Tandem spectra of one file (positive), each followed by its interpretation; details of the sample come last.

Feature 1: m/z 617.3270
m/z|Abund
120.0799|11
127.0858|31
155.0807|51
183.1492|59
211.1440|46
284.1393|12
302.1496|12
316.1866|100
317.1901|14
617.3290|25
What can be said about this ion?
Ion C30H45N6O8+, likely [M+H]+ of C30H44N6O8; structure open. Class: Polypeptides. Retention 5.2 min.
Candidates for C30H44N6O8 [M+H]+, with the chance of each: CC(C)CC(NC(=O)C1CCCN1C(=O)C(Cc1ccccc1)NC(=O)C1CCCN1C(=O)CN)C(=O)NC(CO)C(=O)O (in silico) 8% | CCC(C)C(NC(=O)C1CCCN1C(=O)C(Cc1ccccc1)NC(=O)C1CCCN1C(=O)CN)C(=O)NC(CO)C(=O)O (in silico) 8% | something else 84%
Peak assignments: 127.0858 C6H11N2O+ | 155.0807 C7H11N2O2+ | 183.1492 C10H19N2O+ | 617.3290 C30H45N6O8+ precursor

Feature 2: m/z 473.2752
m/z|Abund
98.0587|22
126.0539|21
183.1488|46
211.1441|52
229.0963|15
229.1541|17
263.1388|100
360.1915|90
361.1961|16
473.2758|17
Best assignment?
Ion C25H37N4O5+, likely [M+H]+ of C25H36N4O5; structure open. Class: Polypeptides. Retention 5.3 min.
Candidates for C25H36N4O5 [M+H]+, with the chance of each: CCC(C)C(N)C(=O)N1CCCC1C(=O)N1CCCC1C(=O)NC(Cc1ccccc1)C(=O)O (in silico) 6% | CC(C)CC(N)C(=O)N1CCCC1C(=O)N1CCCC1C(=O)NC(Cc1ccccc1)C(=O)O (in silico) 5% | something else 89%
Peak assignments: 98.0587 C5H8NO+ | 126.0539 C6H8NO2+ | 183.1488 C10H19N2O+ | 229.0963 C13H13N2O2+ | 229.1541 C11H21N2O3+ | 473.2758 C25H37N4O5+ precursor

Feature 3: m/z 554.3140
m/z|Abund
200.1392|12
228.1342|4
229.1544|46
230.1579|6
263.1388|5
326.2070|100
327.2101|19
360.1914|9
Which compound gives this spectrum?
Ion C26H44N5O8+, likely [M+H]+ of C26H43N5O8; structure open. Class: Polypeptides. Retention 5.4 min.
Candidates for C26H43N5O8 [M+H]+, with the chance of each: CCC(C)C(NC(=O)C1CCCN1C(=O)C1CCCN1C(=O)C(NC(=O)C(N)CC(=O)O)C(C)CC)C(=O)O (in silico) 8% | CCC(C)C(NC(=O)C(N)CC(=O)O)C(=O)N1CCCC1C(=O)N1CCCC1C(=O)NC(CC(C)C)C(=O)O (in silico) 3% | something else 89%

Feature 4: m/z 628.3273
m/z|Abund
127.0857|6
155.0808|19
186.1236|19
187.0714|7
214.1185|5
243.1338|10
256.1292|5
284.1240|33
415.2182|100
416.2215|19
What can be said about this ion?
Ion C27H46N7O10+, likely [M+H]+ of C27H45N7O10; structure open. Retention 4.3 min.
Candidates for C27H45N7O10 [M+H]+, with the chance of each: CCC(C)C(NC(=O)C(CCC(=O)O)NC(=O)CNC(=O)C1CCCN1C(=O)C(NC(=O)C(N)CC(N)=O)C(C)C)C(=O)O (in silico) 8% | CC(C)CC(NC(=O)C(CCC(=O)O)NC(=O)CNC(=O)C1CCCN1C(=O)C(NC(=O)C(N)CC(N)=O)C(C)C)C(=O)O (in silico) 3% | something else 89%
Peak assignments: 127.0857 C6H11N2O+ | 155.0808 C7H11N2O2+

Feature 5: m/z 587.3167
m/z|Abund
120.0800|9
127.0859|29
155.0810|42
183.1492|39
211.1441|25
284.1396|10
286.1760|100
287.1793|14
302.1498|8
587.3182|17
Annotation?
Ion C29H43N6O7+, likely [M+H]+ of C29H42N6O7; structure open. Class: Polypeptides. Retention 5.4 min.
Candidates for C29H42N6O7 [M+H]+, with the chance of each: CC(C)CC(NC(=O)C1CCCN1C(=O)C(Cc1ccccc1)NC(=O)C1CCCN1C(=O)CN)C(=O)NCC(=O)O (in silico) 13% | CCC(C)C(NC(=O)C1CCCN1C(=O)C(Cc1ccccc1)NC(=O)C1CCCN1C(=O)CN)C(=O)NCC(=O)O (in silico) 6% | something else 81%
Peak assignments: 127.0859 C6H11N2O+ | 155.0810 C7H11N2O2+ | 183.1492 C10H19N2O+ | 587.3182 C29H43N6O7+ precursor

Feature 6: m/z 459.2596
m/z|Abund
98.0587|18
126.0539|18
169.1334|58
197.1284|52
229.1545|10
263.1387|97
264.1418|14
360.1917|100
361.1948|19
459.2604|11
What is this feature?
Ion C24H35N4O5+, likely [M+H]+ of C24H34N4O5; structure open. Class: Polypeptides. Retention 4.8 min.
Candidates for C24H34N4O5 [M+H]+, with the chance of each: CC(C)C(N)C(=O)N1CCCC1C(=O)N1CCCC1C(=O)NC(Cc1ccccc1)C(=O)O (in silico) 23% | something else 77%
Peak assignments: 98.0587 C5H8NO+ | 126.0539 C6H8NO2+ | 169.1334 C9H17N2O+ | 197.1284 C10H17N2O2+ | 459.2604 C24H35N4O5+ precursor

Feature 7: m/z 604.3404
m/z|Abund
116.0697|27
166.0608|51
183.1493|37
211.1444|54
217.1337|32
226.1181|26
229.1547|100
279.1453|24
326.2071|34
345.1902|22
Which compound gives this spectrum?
Ion C29H46N7O7+, likely [M+H]+ of C29H45N7O7; structure open. Retention 5.7 min.
Peak assignments: 116.0697 C5H10NO2+ | 166.0608 C7H8N3O2+ | 183.1493 C10H19N2O+ | 217.1337 C13H17N2O+ | 226.1181 C10H16N3O3+

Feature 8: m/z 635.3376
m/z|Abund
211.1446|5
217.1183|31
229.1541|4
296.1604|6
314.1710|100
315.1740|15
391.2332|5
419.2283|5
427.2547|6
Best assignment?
Ion C30H47N6O9+, likely [M+H]+ of C30H46N6O9; structure open. Retention 4.8 min.
Candidates for C30H46N6O9 [M+H]+, with the chance of each: CC(C)CC(NC(=O)C1CCCN1C(=O)C1CCC(=O)N1)C(=O)N1CCCC1C(=O)N1CCCC1C(=O)NC(C(=O)O)C(C)O (in silico) 13% | CCC(C)C(NC(=O)C1CCCN1C(=O)C1CCC(=O)N1)C(=O)N1CCCC1C(=O)N1CCCC1C(=O)NC(C(=O)O)C(C)O (in silico) 3% | something else 84%
Peak assignments: 229.1541 C11H21N2O3+

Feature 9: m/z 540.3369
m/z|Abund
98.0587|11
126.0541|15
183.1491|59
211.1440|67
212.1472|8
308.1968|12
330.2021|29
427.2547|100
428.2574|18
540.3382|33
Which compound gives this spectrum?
Ion C26H46N5O7+, likely [M+H]+ of C26H45N5O7; structure open. Class: Polypeptides. Retention 4.9 min.
Candidates for C26H45N5O7 [M+H]+, with the chance of each: CCC(C)C(N)C(=O)N1CCCC1C(=O)N1CCCC1C(=O)NC(CC(C)C)C(=O)NC(C(=O)O)C(C)O 46% | CCC(C)C(N)C(=O)N1CCCC1C(=O)N1CCCC1C(=O)NC(C(=O)NC(C(=O)O)C(C)O)C(C)CC (in silico) 4% | CC(C)CC(N)C(=O)N1CCCC1C(=O)N1CCCC1C(=O)NC(CC(C)C)C(=O)NC(C(=O)O)C(C)O (in silico) 3% | something else 47%
Peak assignments: 98.0587 C5H8NO+ | 126.0541 C6H8NO2+ | 183.1491 C10H19N2O+ | 308.1968 C16H26N3O3+ | 540.3382 C26H46N5O7+ precursor

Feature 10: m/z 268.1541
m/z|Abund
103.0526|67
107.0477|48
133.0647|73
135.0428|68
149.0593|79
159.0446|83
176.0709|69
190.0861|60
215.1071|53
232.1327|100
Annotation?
Ion C14H22NO4+, likely [M+H]+ of C14H21NO4; structure open. Retention 5.1 min.
Peak assignments: 103.0526 C8H7+ | 107.0477 C7H7O+ | 133.0647 C9H9O+ | 135.0428 C8H7O2+ | 149.0593 C9H9O2+ | 190.0861 C11H12NO2+ loss of C3H10O2 | 215.1071 C14H15O2+ loss of 2 H2O + NH3 | 232.1327 C14H18NO2+ loss of 2 H2O

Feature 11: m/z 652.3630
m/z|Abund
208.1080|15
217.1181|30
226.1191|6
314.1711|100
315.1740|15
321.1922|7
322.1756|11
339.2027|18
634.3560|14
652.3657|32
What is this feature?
Ion C30H50N7O9+, likely [M+H]+ of C30H49N7O9; structure open. Class: Polypeptides. Retention 3.9 min.
Candidates for C30H49N7O9 [M+H]+, with the chance of each: CC(C)CC(NC(=O)C1CCCN1C(=O)C(N)CCC(N)=O)C(=O)N1CCCC1C(=O)N1CCCC1C(=O)NC(C(=O)O)C(C)O (in silico) 16% | something else 84%
Peak assignments: 634.3560 C30H48N7O8+ loss of H2O | 652.3657 C30H50N7O9+ precursor

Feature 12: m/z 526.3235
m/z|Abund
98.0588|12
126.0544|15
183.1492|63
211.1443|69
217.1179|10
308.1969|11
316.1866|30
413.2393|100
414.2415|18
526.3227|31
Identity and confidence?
Ion C25H44N5O7+, likely [M+H]+ of C25H43N5O7; structure open. Class: Polypeptides. Retention 4.6 min.
Peak assignments: 98.0588 C5H8NO+ | 126.0544 C6H8NO2+ | 183.1492 C10H19N2O+ | 217.1179 C9H17N2O4+ | 308.1969 C16H26N3O3+ | 526.3227 C25H44N5O7+ precursor

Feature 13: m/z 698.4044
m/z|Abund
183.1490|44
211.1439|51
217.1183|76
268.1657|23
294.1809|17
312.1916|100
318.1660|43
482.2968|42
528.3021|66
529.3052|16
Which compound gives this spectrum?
Ion C32H56N7O10+, likely [M+H]+ of C32H55N7O10; structure open. Class: Polypeptides. Retention 4.3 min.
Peak assignments: 183.1490 C10H19N2O+ | 211.1439 C11H19N2O2+

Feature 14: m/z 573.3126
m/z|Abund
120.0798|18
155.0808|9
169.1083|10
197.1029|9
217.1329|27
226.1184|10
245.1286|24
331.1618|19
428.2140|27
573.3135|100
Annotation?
Ion C27H41N8O6+, likely [M+H]+ of C27H40N8O6; structure open. Class: Polypeptides. Retention 4.2 min.
Peak assignments: 155.0808 C7H11N2O2+ | 197.1029 C8H13N4O2+ | 217.1329 C13H17N2O+ | 573.3135 C27H41N8O6+ precursor

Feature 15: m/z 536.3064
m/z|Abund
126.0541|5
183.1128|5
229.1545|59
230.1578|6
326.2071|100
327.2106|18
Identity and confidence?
Ion C26H42N5O7+, likely [M+H]+ of C26H41N5O7; structure open. Class: Polypeptides. Retention 6.1 min.
Candidates for C26H41N5O7 [M+H]+, with the chance of each: CCC(C)C(NC(=O)C1CCCN1C(=O)C1CCCN1C(=O)C(NC(=O)C1CCC(=O)N1)C(C)C)C(=O)O (in silico) 10% | CC(C)CC(NC(=O)C1CCCN1C(=O)C1CCCN1C(=O)C(NC(=O)C1CCC(=O)N1)C(C)C)C(=O)O (in silico) 6% | something else 84%
Peak assignments: 126.0541 C6H8NO2+ | 183.1128 C9H15N2O2+

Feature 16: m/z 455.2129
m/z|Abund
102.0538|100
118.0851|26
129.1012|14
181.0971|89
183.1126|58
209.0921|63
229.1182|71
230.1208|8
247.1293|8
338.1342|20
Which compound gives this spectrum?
The ion is C20H31N4O8+. Retention 4.0 min.
Peak assignments: 102.0538 C4H8NO2+ | 118.0851 C5H12NO2+ | 129.1012 C6H13N2O+ | 181.0971 C9H13N2O2+ | 183.1126 C9H15N2O2+ | 338.1342 C15H20N3O6+

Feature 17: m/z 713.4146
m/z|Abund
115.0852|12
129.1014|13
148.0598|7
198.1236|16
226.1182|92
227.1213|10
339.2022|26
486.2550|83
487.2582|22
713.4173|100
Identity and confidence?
Ion C32H57N8O10+, likely [M+H]+ of C32H56N8O10; structure open. Retention 3.9 min.
Candidates for C32H56N8O10 [M+H]+, with the chance of each: CC(C)CC(NC(=O)C(CCC(N)=O)NC(=O)C1CCCN1C(=O)C(NC(=O)C(N)CCCCN)C(C)C)C(=O)NC(CCC(=O)O)C(=O)O (in silico) 8% | CCC(C)C(NC(=O)C(CCC(N)=O)NC(=O)C1CCCN1C(=O)C(NC(=O)C(N)CCCCN)C(C)C)C(=O)NC(CCC(=O)O)C(=O)O (in silico) 3% | something else 89%
Peak assignments: 115.0852 C5H11N2O+ | 129.1014 C6H13N2O+ | 226.1182 C10H16N3O3+ | 486.2550 C21H36N5O8+ | 713.4173 C32H57N8O10+ precursor

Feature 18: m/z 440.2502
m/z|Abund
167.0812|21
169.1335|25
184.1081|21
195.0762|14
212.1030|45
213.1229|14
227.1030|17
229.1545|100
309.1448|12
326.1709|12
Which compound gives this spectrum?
Ion C20H34N5O6+, likely [M+H]+ of C20H33N5O6; structure open. Retention 3.5 min.
Peak assignments: 167.0812 C8H11N2O2+ | 169.1335 C9H17N2O+ | 195.0762 C9H11N2O3+ | 213.1229 C10H17N2O3+ | 326.1709 C15H24N3O5+

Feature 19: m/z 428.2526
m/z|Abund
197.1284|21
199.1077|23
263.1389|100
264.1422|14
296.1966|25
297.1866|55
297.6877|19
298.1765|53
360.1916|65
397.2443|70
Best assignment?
Unknown. Retention 6.0 min.

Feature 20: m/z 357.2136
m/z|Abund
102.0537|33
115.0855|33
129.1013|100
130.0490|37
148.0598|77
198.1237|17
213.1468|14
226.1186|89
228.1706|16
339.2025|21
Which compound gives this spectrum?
Ion C16H29N4O5+, likely [M+H]+ of C16H28N4O5; structure open. Retention 3.9 min.
Candidates for C16H28N4O5 [M+H]+, with the chance of each: Pro-Gln-Ile, CCC(C)C(NC(=O)C(CCC(N)=O)NC(=O)C1CCCN1)C(=O)O 17% | something else 83%
Peak assignments: 102.0537 C4H8NO2+ | 115.0855 C5H11N2O+ | 129.1013 C6H13N2O+ | 130.0490 C5H8NO3+ | 148.0598 C5H10NO4+ | 213.1468 C12H21O3+ | 228.1706 C11H22N3O2+ | 339.2025 C16H27N4O4+ loss of H2O

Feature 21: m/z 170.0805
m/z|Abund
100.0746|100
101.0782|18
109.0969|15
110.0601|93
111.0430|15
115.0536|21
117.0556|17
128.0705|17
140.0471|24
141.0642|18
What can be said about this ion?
Ion C8H12NO3+, likely [M+H]+ of C8H11NO3; structure open. Retention 5.7 min.
Candidates for C8H11NO3 [M+H]+, with the chance of each: 3-(3,5-dimethyl-1,2-oxazol-4-yl)propanoic acid, Cc1noc(C)c1CCC(=O)O 14% | something else 86%
Peak assignments: 100.0746 C5H10NO+ loss of C3H2O2 | 110.0601 C6H8NO+ loss of C2H4O2 | 111.0430 C6H7O2+ loss of C2H5NO | 128.0705 C6H10NO2+ loss of C2H2O

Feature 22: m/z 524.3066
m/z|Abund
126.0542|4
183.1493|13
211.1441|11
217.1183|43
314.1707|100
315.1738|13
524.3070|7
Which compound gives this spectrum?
Ion C25H42N5O7+, likely [M+H]+ of C25H41N5O7; structure open. Class: Polypeptides. Retention 3.6 min.
Candidates for C25H41N5O7 [M+H]+, with the chance of each: CCC(C)C(NC(=O)C1CCCN1)C(=O)N1CCCC1C(=O)N1CCCC1C(=O)NC(C(=O)O)C(C)O (in silico) 16% | CC(C)CC(NC(=O)C1CCCN1)C(=O)N1CCCC1C(=O)N1CCCC1C(=O)NC(C(=O)O)C(C)O (in silico) 8% | something else 76%
Peak assignments: 126.0542 C6H8NO2+ | 183.1493 C10H19N2O+ | 524.3070 C25H42N5O7+ precursor

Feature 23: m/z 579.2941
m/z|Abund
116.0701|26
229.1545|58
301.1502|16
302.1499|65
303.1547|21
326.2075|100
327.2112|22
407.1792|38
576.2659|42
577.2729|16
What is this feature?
Unknown. Retention 5.9 min.

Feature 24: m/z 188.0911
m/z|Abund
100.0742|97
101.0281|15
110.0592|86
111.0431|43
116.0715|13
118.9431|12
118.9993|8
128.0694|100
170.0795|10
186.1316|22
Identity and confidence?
The ion is C8H14NO4+. Retention 5.7 min.
Peak assignments: 100.0742 C5H10NO+ loss of C3H4O3 | 110.0592 C6H8NO+ loss of C2H6O3 | 111.0431 C6H7O2+ loss of C2H7NO2 | 116.0715 C5H10NO2+ loss of C3H4O2 | 128.0694 C6H10NO2+ loss of C2H4O2 | 170.0795 C8H12NO3+ loss of H2O

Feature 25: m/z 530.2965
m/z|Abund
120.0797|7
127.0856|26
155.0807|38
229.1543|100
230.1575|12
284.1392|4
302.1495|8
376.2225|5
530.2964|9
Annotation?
Ion C27H40N5O6+, likely [M+H]+ of C27H39N5O6; structure open. Retention 5.6 min.
Candidates for C27H39N5O6 [M+H]+, with the chance of each: CCC(C)C(NC(=O)C1CCCN1C(=O)C(Cc1ccccc1)NC(=O)C1CCCN1C(=O)CN)C(=O)O 49% | CC(C)CC(NC(=O)C1CCCN1C(=O)C(Cc1ccccc1)NC(=O)C1CCCN1C(=O)CN)C(=O)O 21% | something else 30%
Peak assignments: 127.0856 C6H11N2O+ | 155.0807 C7H11N2O2+ | 302.1495 C16H20N3O3+ | 530.2964 C27H40N5O6+ precursor

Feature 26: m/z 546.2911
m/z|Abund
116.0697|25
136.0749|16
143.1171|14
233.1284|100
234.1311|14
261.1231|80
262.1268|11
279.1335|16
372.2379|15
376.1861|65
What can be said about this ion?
Ion C27H40N5O7+, likely [M+H]+ of C27H39N5O7; structure open. Class: Polypeptides. Retention 4.4 min.
Candidates for C27H39N5O7 [M+H]+, with the chance of each: CC(N)C(=O)NC(C(=O)N1CCCC1C(=O)NC(Cc1ccc(O)cc1)C(=O)N1CCCC1C(=O)O)C(C)C 9% | CCC(C)C(NC(=O)CN)C(=O)N1CCCC1C(=O)NC(Cc1ccc(O)cc1)C(=O)N1CCCC1C(=O)O (in silico) 3% | something else 88%
Peak assignments: 116.0697 C5H10NO2+ | 136.0749 C8H10NO+ | 143.1171 C7H15N2O+

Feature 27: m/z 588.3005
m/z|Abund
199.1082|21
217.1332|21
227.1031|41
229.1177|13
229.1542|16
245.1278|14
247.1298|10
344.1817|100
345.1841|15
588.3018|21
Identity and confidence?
Ion C29H42N5O8+, likely [M+H]+ of C29H41N5O8; structure open. Class: Polypeptides. Retention 5.2 min.
Candidates for C29H41N5O8 [M+H]+, with the chance of each: CC(C)C(NC(=O)C(CCC(=O)O)NC(=O)C1CCCN1C(=O)C(Cc1ccccc1)NC(=O)C1CCCN1)C(=O)O (in silico) 18% | CC(C)C(NC(=O)C(CCC(=O)O)NC(=O)C1CCCN1C(=O)C1CCCN1C(=O)C(N)Cc1ccccc1)C(=O)O (in silico) 3% | something else 79%
Peak assignments: 217.1332 C13H17N2O+ | 229.1177 C10H17N2O4+ | 229.1542 C11H21N2O3+ | 588.3018 C29H42N5O8+ precursor

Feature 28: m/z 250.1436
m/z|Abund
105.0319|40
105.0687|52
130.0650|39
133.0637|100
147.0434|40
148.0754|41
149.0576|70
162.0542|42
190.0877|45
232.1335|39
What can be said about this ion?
The ion is C14H20NO3+. Retention 5.8 min.
Peak assignments: 105.0319 C7H5O+ | 105.0687 C8H9+ | 130.0650 C9H8N+ | 133.0637 C9H9O+ | 147.0434 C9H7O2+ | 148.0754 C9H10NO+ | 149.0576 C9H9O2+ | 162.0542 C9H8NO2+ loss of C5H12O | 232.1335 C14H18NO2+ loss of H2O

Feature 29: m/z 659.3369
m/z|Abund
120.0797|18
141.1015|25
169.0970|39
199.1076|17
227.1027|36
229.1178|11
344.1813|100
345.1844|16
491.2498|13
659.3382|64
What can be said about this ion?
Ion C32H47N6O9+, likely [M+H]+ of C32H46N6O9; structure open. Class: Carboxylic acids and derivatives. Retention 5.3 min.
Candidates for C32H46N6O9 [M+H]+, with the chance of each: CC(N)C(=O)N1CCCC1C(=O)NC(Cc1ccccc1)C(=O)N1CCCC1C(=O)NC(CCC(=O)O)C(=O)NC(C(=O)O)C(C)C (in silico) 23% | something else 77%
Peak assignments: 141.1015 C7H13N2O+ | 169.0970 C8H13N2O2+ | 199.1076 C9H15N2O3+ | 659.3382 C32H47N6O9+ precursor

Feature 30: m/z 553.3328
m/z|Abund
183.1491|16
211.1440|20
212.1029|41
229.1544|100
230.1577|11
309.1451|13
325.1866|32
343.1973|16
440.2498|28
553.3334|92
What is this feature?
Ion C26H45N6O7+, likely [M+H]+ of C26H44N6O7; structure open. Retention 4.8 min.
Peak assignments: 183.1491 C10H19N2O+ | 309.1451 C15H21N2O5+ | 325.1866 C15H25N4O4+ | 553.3334 C26H45N6O7+ precursor

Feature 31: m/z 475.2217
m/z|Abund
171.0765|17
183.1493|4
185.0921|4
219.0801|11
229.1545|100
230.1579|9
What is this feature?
The ion is C20H35N4O7S+. Retention 4.8 min.
Peak assignments: 171.0765 C7H11N2O3+ | 183.1493 C10H19N2O+ | 185.0921 C8H13N2O3+

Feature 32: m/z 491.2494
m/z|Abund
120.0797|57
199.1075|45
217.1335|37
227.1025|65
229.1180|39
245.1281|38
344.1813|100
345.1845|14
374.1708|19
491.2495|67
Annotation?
Ion C24H35N4O7+, likely [M+H]+ of C24H34N4O7; structure open. Class: Polypeptides. Retention 4.9 min.
Candidates for C24H34N4O7 [M+H]+, with the chance of each: CC(C)C(NC(=O)C(CCC(=O)O)NC(=O)C1CCCN1C(=O)C(N)Cc1ccccc1)C(=O)O (in silico) 23% | something else 77%
Peak assignments: 199.1075 C9H15N2O3+ | 217.1335 C13H17N2O+ | 491.2495 C24H35N4O7+ precursor

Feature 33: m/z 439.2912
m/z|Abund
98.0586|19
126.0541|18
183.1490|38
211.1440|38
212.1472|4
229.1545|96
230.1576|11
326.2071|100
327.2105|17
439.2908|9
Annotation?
Ion C22H39N4O5+, likely [M+H]+ of C22H38N4O5; structure open. Class: Polypeptides. Retention 4.9 min.
Candidates for C22H38N4O5 [M+H]+, with the chance of each: CC(C)CC(N)C(=O)N1CCCC1C(=O)N1CCCC1C(=O)NC(CC(C)C)C(=O)O 9% | CCC(C)C(N)C(=O)N1CCCC1C(=O)N1CCCC1C(=O)NC(CC(C)C)C(=O)O (in silico) 7% | CCC(C)C(NC(=O)C1CCCN1C(=O)C1CCCN1C(=O)C(N)CC(C)C)C(=O)O (in silico) 4% | CCC(C)C(N)C(=O)N1CCCC1C(=O)N1CCCC1C(=O)NC(C(=O)O)C(C)CC (in silico) 4% | something else 76%
Peak assignments: 98.0586 C5H8NO+ | 126.0541 C6H8NO2+ | 183.1490 C10H19N2O+ | 211.1440 C11H19N2O2+ | 439.2908 C22H39N4O5+ precursor

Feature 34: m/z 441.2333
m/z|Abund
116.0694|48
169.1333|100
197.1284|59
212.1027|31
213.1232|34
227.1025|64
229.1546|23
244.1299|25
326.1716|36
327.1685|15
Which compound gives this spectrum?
Ion C20H33N4O7+, likely [M+H]+ of C20H32N4O7; structure open. Retention 3.6 min.
Candidates for C20H32N4O7 [M+H]+, with the chance of each: CC(C)C(NC(=O)C1CCCN1)C(=O)NC(CCC(=O)O)C(=O)N1CCCC1C(=O)O (in silico) 14% | something else 86%
Peak assignments: 116.0694 C5H10NO2+ | 169.1333 C9H17N2O+ | 197.1284 C10H17N2O2+ | 213.1232 C10H17N2O3+ | 327.1685 C19H23N2O3+

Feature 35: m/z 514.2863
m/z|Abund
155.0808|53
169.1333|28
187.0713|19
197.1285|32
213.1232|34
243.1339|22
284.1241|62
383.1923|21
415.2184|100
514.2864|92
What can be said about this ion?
Ion C23H40N5O8+, likely [M+H]+ of C23H39N5O8; structure open. Retention 4.1 min.
Peak assignments: 155.0808 C7H11N2O2+ | 169.1333 C9H17N2O+ | 187.0713 C7H11N2O4+ | 197.1285 C10H17N2O2+ | 213.1232 C10H17N2O3+ | 284.1241 C12H18N3O5+ | 514.2864 C23H40N5O8+ precursor

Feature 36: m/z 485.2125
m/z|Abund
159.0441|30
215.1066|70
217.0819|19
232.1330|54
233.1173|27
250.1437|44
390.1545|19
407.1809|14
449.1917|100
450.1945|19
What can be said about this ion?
Ion C22H33N2O10+, likely [M+H]+ of C22H32N2O10; structure open. Class: Carboxylic acids and derivatives. Retention 5.5 min.
Candidates for C22H32N2O10 [M+H]+, with the chance of each: CC(=O)NC(CC(=O)O)C(O)C(O)C(=O)NC(CC(C)C)C(O)Cc1cccc(O)c1C(=O)O (in silico) 18% | something else 82%
Peak assignments: 159.0441 C10H7O2+ | 215.1066 C14H15O2+ | 232.1330 C14H18NO2+ | 233.1173 C14H17O3+ | 250.1437 C14H20NO3+ | 390.1545 C20H24NO7+ loss of C2H9NO3 | 407.1809 C20H27N2O7+ loss of C2H6O3 | 449.1917 C22H29N2O8+ loss of 2 H2O

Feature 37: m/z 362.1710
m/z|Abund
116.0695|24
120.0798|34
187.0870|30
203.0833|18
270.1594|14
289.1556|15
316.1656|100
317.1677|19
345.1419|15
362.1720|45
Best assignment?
Ion C18H24N3O5+, likely [M+H]+ of C18H23N3O5; structure open. Retention 5.3 min.
Peak assignments: 116.0695 C5H10NO2+ | 187.0870 C11H11N2O+ | 203.0833 C16H11+ | 270.1594 C16H20N3O+ loss of C2H4O4 | 289.1556 C16H21N2O3+ loss of C2H3NO2 | 316.1656 C17H22N3O3+ loss of CH2O2 | 345.1419 C18H21N2O5+ loss of NH3 | 362.1720 C18H24N3O5+ precursor

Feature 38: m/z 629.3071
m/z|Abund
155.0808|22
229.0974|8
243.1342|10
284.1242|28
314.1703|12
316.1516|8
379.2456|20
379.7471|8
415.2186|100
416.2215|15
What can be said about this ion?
Ion C27H45N6O11+, likely [M+H]+ of C27H44N6O11; structure open. Retention 4.6 min.
Peak assignments: 155.0808 C7H11N2O2+

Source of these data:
Species: Photorhabdus or Xenorhabdus
Instrument: impact
Preparation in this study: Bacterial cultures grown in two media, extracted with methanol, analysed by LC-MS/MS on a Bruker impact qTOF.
Extract: methanol
Method: Bruker impact qTOF LC-MS/MS
Material: bacterial culture extract
Study: PhotoXeno Thai screen
Repository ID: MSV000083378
